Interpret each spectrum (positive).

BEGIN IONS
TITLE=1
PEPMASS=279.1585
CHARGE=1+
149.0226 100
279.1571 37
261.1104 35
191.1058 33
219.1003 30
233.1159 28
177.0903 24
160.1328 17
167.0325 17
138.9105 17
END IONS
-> Ion formula C16H23O4+; adduct and structure open. Class: Benzene and substituted derivatives. Confidence 0.94. Observed at 0.0 min.
Ranked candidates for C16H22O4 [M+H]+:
  Diisobutyl phthalate, CC(C)COC(=O)c1ccccc1C(=O)OCC(C)C, p=0.14
  Octyl hydrogen phthalate, CCCCCCCCOC(=O)c1ccccc1C(=O)O, p=0.08
  2-Methyl butyl propyl phthalate, CCCOC(=O)c1ccccc1C(=O)OCC(C)CC, p=0.08
  Dibutyl phthalate, CCCCOC(=O)c1ccccc1C(=O)OCCCC, p=0.04
  other, p=0.66

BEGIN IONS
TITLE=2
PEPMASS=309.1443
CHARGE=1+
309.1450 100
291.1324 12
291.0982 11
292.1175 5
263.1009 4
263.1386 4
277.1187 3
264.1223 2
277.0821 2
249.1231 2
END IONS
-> Ion formula C15H21N2O5+; adduct and structure open. Confidence 1.00. Observed at 1.9 min.

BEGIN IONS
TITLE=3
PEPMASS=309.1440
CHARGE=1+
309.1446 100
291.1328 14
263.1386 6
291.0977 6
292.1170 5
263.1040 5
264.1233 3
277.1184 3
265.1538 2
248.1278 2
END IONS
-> Ion formula C15H21N2O5+; adduct and structure open. Confidence 1.00. Observed at 2.3 min.

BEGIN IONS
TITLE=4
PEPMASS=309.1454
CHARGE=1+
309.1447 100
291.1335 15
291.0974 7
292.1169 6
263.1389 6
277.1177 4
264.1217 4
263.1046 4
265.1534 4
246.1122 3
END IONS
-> Ion formula C15H21N2O5+; adduct and structure open. Confidence 1.00. Observed at 2.5 min.

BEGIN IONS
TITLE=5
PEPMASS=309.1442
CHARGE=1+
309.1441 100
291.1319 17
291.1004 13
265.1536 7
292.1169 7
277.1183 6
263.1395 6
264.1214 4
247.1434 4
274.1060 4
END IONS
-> Ion formula C15H21N2O5+; adduct and structure open. Confidence 1.00. Observed at 2.7 min.

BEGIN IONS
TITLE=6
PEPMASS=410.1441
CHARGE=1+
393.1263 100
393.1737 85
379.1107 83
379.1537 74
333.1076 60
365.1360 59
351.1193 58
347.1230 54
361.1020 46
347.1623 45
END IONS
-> No confident match or formula. Observed at 3.1 min.

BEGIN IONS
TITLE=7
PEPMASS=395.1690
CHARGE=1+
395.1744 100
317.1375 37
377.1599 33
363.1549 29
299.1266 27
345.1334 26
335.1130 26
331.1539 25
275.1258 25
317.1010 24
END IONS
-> Ion C20H27O8+, likely [M+H]+ of C20H26O8; structure open. Confidence 0.95. Observed at 5.3 min.

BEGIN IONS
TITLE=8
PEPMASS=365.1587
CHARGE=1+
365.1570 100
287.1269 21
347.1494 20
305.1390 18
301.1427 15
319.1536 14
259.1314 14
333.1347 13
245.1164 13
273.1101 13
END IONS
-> Ion C19H25O7+, likely [M+H]+ of C19H24O7; structure open. Confidence 0.95. Observed at 5.5 min.

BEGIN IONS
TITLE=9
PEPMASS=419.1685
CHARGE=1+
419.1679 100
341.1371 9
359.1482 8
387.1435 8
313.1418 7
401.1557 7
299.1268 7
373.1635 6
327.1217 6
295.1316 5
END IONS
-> Best ion formula, uncertain: C22H27O8+. Confidence 0.88. Observed at 6.3 min.

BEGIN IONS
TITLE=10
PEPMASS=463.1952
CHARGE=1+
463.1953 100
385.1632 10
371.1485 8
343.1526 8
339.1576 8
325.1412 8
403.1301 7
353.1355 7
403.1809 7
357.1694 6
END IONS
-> Ion formula C24H31O9+; adduct and structure open. Confidence 0.98. Observed at 6.4 min.
Ranked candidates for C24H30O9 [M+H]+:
  COC(=O)C1CC(OC(C)=O)C(=O)C2C1(C)CCC1C(=O)OC(C(O)c3ccco3)CC12C, p=0.29
  COC(=O)C1CC(OC(C)=O)C(=O)C2C1(C)CCC1C(=O)OC(c3ccoc3CO)CC12C, p=0.17
  C=C(C)C1CC=C2C(=O)OC(CC(C)(O)C=C3C=C(C(=O)OC)C(OC)(C1)O3)C2OC(C)=O, p=0.04
  other, p=0.50

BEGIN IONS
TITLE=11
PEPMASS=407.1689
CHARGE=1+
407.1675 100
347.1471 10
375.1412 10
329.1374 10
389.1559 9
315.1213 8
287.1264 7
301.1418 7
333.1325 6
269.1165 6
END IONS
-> Ion C21H27O8+, likely [M+H]+ of C21H26O8; structure open. Confidence 0.82. Observed at 6.7 min.

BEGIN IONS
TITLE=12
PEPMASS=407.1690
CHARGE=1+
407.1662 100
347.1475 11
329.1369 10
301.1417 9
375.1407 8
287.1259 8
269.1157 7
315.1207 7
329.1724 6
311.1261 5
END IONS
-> Ion C21H27O8+, likely [M+H]+ of C21H26O8; structure open. Confidence 0.85. Observed at 6.8 min.

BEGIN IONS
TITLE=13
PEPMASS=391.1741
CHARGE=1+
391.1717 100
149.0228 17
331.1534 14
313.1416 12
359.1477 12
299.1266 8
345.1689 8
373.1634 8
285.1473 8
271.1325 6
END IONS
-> Ion C21H27O7+, likely [M+H]+ of C21H26O7; structure open. Confidence 0.92. Observed at 7.0 min.

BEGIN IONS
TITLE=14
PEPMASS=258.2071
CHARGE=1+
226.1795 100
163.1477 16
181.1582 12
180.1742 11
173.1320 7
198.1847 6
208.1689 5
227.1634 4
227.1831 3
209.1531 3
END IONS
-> Ion C14H28NO3+, likely [M+H]+ of C14H27NO3; structure open. Class: Fatty Acyls. Confidence 0.97. Observed at 8.1 min.
Ranked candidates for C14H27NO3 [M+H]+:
  COC(=O)CCCCCCCCCCCC(N)=O (in silico), p=0.09
  14-amino-14-oxotetradecanoic acid, NC(=O)CCCCCCCCCCCCC(=O)O (in silico), p=0.03
  other, p=0.88

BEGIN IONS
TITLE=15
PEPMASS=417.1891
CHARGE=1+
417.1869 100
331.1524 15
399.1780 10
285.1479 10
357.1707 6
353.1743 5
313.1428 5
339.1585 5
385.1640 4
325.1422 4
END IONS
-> Formula only (level 4): ion C23H29O7+; adduct uncertain. Observed at 8.3 min.

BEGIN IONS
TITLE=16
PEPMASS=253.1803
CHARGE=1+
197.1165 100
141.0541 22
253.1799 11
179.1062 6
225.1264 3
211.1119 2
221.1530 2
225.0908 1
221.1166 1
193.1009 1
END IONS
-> Ion C15H25O3+, likely [M+H]+ of C15H24O3; structure open. Confidence 0.91. Observed at 9.0 min.

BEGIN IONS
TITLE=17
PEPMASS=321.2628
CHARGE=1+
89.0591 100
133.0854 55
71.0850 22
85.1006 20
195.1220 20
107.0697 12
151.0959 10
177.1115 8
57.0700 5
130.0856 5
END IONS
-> Ion C17H37O5+, likely [M+H]+ of C17H36O5; structure open. Class: Organooxygen compounds. Confidence 0.98. Observed at 9.1 min.
Ranked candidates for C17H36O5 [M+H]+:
  2-[2-[2-(2-nonoxyethoxy)ethoxy]ethoxy]ethanol, CCCCCCCCCOCCOCCOCCOCCO, p=0.49
  2-[2-[2-[2-(7-methyloctoxy)ethoxy]ethoxy]ethoxy]ethanol, CC(C)CCCCCCOCCOCCOCCOCCO, p=0.04
  2-[2-[2-[2-(2-methyloctoxy)ethoxy]ethoxy]ethoxy]ethanol, CCCCCCC(C)COCCOCCOCCOCCO, p=0.04
  2-[2-[2-[2-(3-methyloctoxy)ethoxy]ethoxy]ethoxy]ethanol, CCCCCC(C)CCOCCOCCOCCOCCO, p=0.04
  2-[2-[2-[2-(6-methyloctoxy)ethoxy]ethoxy]ethoxy]ethanol, CCC(C)CCCCCOCCOCCOCCOCCO, p=0.03
  other, p=0.36

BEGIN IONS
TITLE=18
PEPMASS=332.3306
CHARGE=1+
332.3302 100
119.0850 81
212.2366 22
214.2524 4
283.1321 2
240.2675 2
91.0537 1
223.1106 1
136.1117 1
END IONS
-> Ion formula C23H42N+; adduct and structure open. Class: Benzene and substituted derivatives. Confidence 1.00. Observed at 9.2 min.

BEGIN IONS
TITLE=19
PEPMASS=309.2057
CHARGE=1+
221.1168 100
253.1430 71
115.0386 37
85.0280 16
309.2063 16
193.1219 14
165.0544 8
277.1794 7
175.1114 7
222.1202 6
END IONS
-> Ion C18H29O4+, likely [M+H]+ of C18H28O4; structure open. Confidence 0.94. Observed at 9.4 min.

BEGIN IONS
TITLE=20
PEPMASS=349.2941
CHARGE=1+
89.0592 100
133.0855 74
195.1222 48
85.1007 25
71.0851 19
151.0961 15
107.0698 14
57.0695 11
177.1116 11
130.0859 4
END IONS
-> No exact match. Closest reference: 3,6,9,12-Tetraoxatetracosan-1-ol, CCCCCCCCCCCCOCCOCCOCCOCCO ([M+H]+ 363.3105), shifted by -14.0157 (-CH2). Ion C19H41O5+, neutral C19H40O5. Likely change: one CH2 fewer (demethylated form or lower homolog). The formula is firmer than the structure. Observed at 9.8 min.

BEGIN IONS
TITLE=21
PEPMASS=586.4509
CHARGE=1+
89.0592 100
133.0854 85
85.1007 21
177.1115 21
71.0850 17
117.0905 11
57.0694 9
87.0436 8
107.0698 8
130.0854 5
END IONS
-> Ion formula C29H64NO10+; adduct and structure open. Class: Organooxygen compounds. Confidence 1.00. Observed at 9.8 min.

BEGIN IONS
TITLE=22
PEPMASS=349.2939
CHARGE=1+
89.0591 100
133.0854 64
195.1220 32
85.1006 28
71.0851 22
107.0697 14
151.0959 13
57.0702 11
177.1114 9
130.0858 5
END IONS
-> Ion C19H41O5+, likely [M+H]+ of C19H40O5; structure open. Class: Organooxygen compounds. Confidence 0.98. Observed at 9.8 min.
Ranked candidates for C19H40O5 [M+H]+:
  2-[2-[2-(2-undecoxyethoxy)ethoxy]ethoxy]ethanol, CCCCCCCCCCCOCCOCCOCCOCCO, p=0.30
  2-[2-[2-[2-(3-methyldecoxy)ethoxy]ethoxy]ethoxy]ethanol, CCCCCCCC(C)CCOCCOCCOCCOCCO, p=0.06
  2-[2-[2-[2-(2-methyldecoxy)ethoxy]ethoxy]ethoxy]ethanol, CCCCCCCCC(C)COCCOCCOCCOCCO, p=0.05
  2-[2-[2-[2-(9-methyldecoxy)ethoxy]ethoxy]ethoxy]ethanol, CC(C)CCCCCCCCOCCOCCOCCOCCO, p=0.04
  2-[2-[2-[2-(4-methyldecoxy)ethoxy]ethoxy]ethoxy]ethanol, CCCCCCC(C)CCCOCCOCCOCCOCCO, p=0.03
  other, p=0.52

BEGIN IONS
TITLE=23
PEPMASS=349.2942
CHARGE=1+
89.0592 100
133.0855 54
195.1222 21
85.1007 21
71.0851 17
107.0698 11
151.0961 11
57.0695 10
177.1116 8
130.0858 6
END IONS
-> Ion C19H41O5+, likely [M+H]+ of C19H40O5; structure open. Class: Organooxygen compounds. Confidence 0.98. Observed at 10.0 min.
Ranked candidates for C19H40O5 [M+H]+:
  2-[2-[2-(2-undecoxyethoxy)ethoxy]ethoxy]ethanol, CCCCCCCCCCCOCCOCCOCCOCCO, p=0.30
  2-[2-[2-[2-(3-methyldecoxy)ethoxy]ethoxy]ethoxy]ethanol, CCCCCCCC(C)CCOCCOCCOCCOCCO, p=0.06
  2-[2-[2-[2-(2-methyldecoxy)ethoxy]ethoxy]ethoxy]ethanol, CCCCCCCCC(C)COCCOCCOCCOCCO, p=0.05
  2-[2-[2-[2-(9-methyldecoxy)ethoxy]ethoxy]ethoxy]ethanol, CC(C)CCCCCCCCOCCOCCOCCOCCO, p=0.04
  2-[2-[2-[2-(4-methyldecoxy)ethoxy]ethoxy]ethoxy]ethanol, CCCCCCC(C)CCCOCCOCCOCCOCCO, p=0.03
  other, p=0.52

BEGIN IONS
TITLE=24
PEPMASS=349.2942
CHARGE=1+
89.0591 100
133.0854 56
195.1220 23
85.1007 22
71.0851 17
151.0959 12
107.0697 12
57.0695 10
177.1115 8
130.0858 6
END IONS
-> Ion C19H41O5+, likely [M+H]+ of C19H40O5; structure open. Class: Organooxygen compounds. Confidence 0.98. Observed at 10.0 min.
Ranked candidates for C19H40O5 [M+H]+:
  2-[2-[2-(2-undecoxyethoxy)ethoxy]ethoxy]ethanol, CCCCCCCCCCCOCCOCCOCCOCCO, p=0.30
  2-[2-[2-[2-(3-methyldecoxy)ethoxy]ethoxy]ethoxy]ethanol, CCCCCCCC(C)CCOCCOCCOCCOCCO, p=0.06
  2-[2-[2-[2-(2-methyldecoxy)ethoxy]ethoxy]ethoxy]ethanol, CCCCCCCCC(C)COCCOCCOCCOCCO, p=0.05
  2-[2-[2-[2-(9-methyldecoxy)ethoxy]ethoxy]ethoxy]ethanol, CC(C)CCCCCCCCOCCOCCOCCOCCO, p=0.04
  2-[2-[2-[2-(4-methyldecoxy)ethoxy]ethoxy]ethoxy]ethanol, CCCCCCC(C)CCCOCCOCCOCCOCCO, p=0.03
  other, p=0.52

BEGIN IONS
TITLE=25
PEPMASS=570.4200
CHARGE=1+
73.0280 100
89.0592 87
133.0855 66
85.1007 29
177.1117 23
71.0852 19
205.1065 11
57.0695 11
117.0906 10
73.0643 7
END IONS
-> Ion formula C28H60NO10+; adduct and structure open. Confidence 0.94. Observed at 10.2 min.

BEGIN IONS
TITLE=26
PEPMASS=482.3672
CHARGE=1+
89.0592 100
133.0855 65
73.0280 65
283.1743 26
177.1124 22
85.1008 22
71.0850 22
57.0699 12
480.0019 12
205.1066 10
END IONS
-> Ion C24H52NO8+, likely [M+NH4]+ of C24H48O8; structure open. Class: Carboxylic acids and derivatives. Confidence 0.93. Observed at 10.3 min.
Ranked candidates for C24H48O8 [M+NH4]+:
  CCCCCCCCCCCOCCOCCOCCOCCOCCOCCOC=O (in silico), p=0.06
  CCCCCCCCCCCC(=O)OCCOCCOCCOCCOCCOCCO, p=0.04
  other, p=0.90

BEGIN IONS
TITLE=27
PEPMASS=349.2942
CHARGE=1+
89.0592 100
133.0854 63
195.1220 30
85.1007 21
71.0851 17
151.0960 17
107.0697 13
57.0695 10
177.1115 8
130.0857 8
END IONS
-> Ion C19H41O5+, likely [M+H]+ of C19H40O5; structure open. Class: Organooxygen compounds. Confidence 0.98. Observed at 10.4 min.
Ranked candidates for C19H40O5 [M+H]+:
  2-[2-[2-(2-undecoxyethoxy)ethoxy]ethoxy]ethanol, CCCCCCCCCCCOCCOCCOCCOCCO, p=0.30
  2-[2-[2-[2-(3-methyldecoxy)ethoxy]ethoxy]ethoxy]ethanol, CCCCCCCC(C)CCOCCOCCOCCOCCO, p=0.06
  2-[2-[2-[2-(2-methyldecoxy)ethoxy]ethoxy]ethoxy]ethanol, CCCCCCCCC(C)COCCOCCOCCOCCO, p=0.05
  2-[2-[2-[2-(9-methyldecoxy)ethoxy]ethoxy]ethoxy]ethanol, CC(C)CCCCCCCCOCCOCCOCCOCCO, p=0.04
  2-[2-[2-[2-(4-methyldecoxy)ethoxy]ethoxy]ethoxy]ethanol, CCCCCCC(C)CCCOCCOCCOCCOCCO, p=0.03
  other, p=0.52

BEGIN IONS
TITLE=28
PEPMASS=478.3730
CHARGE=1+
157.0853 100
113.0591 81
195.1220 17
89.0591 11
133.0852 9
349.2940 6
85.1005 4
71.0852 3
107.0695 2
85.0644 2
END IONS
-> Best ion formula, uncertain: C25H52NO7+. Confidence 0.55. Observed at 10.6 min.

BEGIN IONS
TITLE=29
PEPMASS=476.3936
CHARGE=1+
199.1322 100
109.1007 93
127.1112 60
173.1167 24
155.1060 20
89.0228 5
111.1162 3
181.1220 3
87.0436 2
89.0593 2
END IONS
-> Ion C26H54NO6+, likely [M+NH4]+ of C26H50O6; structure open. Confidence 0.96. Observed at 10.9 min.

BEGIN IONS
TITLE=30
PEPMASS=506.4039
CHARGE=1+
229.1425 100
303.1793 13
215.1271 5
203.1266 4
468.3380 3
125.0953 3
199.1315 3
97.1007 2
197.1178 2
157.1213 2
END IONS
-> Ion C27H56NO7+, likely [M+NH4]+ of C27H52O7; structure open. Confidence 0.95. Observed at 11.1 min.

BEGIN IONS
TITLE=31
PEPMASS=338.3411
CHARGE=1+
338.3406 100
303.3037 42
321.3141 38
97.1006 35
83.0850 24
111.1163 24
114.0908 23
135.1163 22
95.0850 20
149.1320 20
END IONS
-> Ion C22H44NO+, likely [M+H]+ of C22H43NO; structure open. Class: Fatty Acyls. Confidence 0.99. Observed at 12.0 min.

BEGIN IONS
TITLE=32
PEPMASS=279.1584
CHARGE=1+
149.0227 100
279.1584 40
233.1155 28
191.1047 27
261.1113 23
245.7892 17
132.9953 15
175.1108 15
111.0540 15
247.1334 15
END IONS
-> Ion formula C16H23O4+; adduct and structure open. Class: Benzene and substituted derivatives. Confidence 0.97. Observed at 14.6 min.
Ranked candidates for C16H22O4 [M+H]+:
  Octyl hydrogen phthalate, CCCCCCCCOC(=O)c1ccccc1C(=O)O, p=0.16
  Diisobutyl phthalate, CC(C)COC(=O)c1ccccc1C(=O)OCC(C)C, p=0.05
  Dibutyl phthalate, CCCCOC(=O)c1ccccc1C(=O)OCCCC, p=0.04
  other, p=0.75

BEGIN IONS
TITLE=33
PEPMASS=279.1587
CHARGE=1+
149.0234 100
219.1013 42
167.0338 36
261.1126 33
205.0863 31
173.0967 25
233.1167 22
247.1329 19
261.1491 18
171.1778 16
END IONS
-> Ion formula C16H23O4+; adduct and structure open. Class: Benzene and substituted derivatives. Confidence 0.96. Observed at 16.0 min.
Ranked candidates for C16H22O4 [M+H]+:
  Diisobutyl phthalate, CC(C)COC(=O)c1ccccc1C(=O)OCC(C)C, p=0.11
  Dibutyl phthalate, CCCCOC(=O)c1ccccc1C(=O)OCCCC, p=0.06
  2-Methyl butyl propyl phthalate, CCCOC(=O)c1ccccc1C(=O)OCC(C)CC, p=0.05
  Octyl hydrogen phthalate, CCCCCCCCOC(=O)c1ccccc1C(=O)O, p=0.04
  other, p=0.74

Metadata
Source given for the study: environmental samples
Mass spectrometer: Q Exactive
Setting: GOSHIP cruise, Pacific, deep water (>500 m)
Material: deep seawater dissolved organic matter
Dataset: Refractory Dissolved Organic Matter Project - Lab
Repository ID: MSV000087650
